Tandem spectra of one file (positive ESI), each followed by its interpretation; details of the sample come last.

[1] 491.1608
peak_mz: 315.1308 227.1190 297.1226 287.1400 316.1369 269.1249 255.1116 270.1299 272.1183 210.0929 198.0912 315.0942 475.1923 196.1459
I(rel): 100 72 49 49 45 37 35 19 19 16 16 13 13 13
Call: C20H21F2N8O5+ fits the precursor and fragments; [M+H]+ of C20H20F2N8O5. Structure not assigned. Eluted at 3.4 min.

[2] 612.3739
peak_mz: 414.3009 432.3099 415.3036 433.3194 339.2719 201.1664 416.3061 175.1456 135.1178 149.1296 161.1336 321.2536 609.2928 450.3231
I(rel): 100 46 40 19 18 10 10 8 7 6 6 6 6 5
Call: Likely formula C32H53NO10 ([M+H]+, ion C32H54NO10+). Eluted at 4.2 min.
Chance of each structure for C32H53NO10 [M+H]+: 0.09 CC(CCC(=O)NCC(=O)O)C1CCC2C3C(O)CC4CC(OC5OC(CO)C(O)C(O)C5O)CCC4(C)C3CCC12C (in silico); 0.06 CC(CCC(=O)NCC(=O)O)C1CCC2C3CCC4CC(OC5OC(CO)C(O)C(O)C5O)CCC4(C)C3CC(O)C12C; 0.03 CC(CCC(=O)NCC(=O)O)C1CCC2C3C(OC4OC(CO)C(O)C(O)C4O)CC4CC(O)CCC4(C)C3CCC12C (in silico); 0.82 something else

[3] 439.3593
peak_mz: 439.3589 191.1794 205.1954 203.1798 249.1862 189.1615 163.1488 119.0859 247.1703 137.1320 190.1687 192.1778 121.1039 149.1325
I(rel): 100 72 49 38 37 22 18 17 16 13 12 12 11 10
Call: Composition C30H47O2+; not identified further. Eluted at 7.0 min.

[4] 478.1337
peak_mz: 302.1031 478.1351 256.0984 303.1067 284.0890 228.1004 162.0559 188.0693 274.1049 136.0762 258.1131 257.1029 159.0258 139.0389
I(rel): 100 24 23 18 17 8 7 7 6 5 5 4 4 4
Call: Composition C22H24NO11+; not identified further. Eluted at 3.0 min.

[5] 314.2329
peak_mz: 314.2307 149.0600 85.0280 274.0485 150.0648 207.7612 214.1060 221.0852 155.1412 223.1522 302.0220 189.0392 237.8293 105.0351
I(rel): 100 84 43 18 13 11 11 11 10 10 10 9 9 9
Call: Level 3: CAR 10:1 | C17H31NO4 | [M+H]+. Eluted at 4.1 min.

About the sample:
Organism or sample type: Homo sapiens
Acquired on: impact
Time: day 24
Clinical group: healthy
Extract: ethanol-water (9:1)
Method: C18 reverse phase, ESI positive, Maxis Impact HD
Material: feces
Dataset: Malawi Legume Study
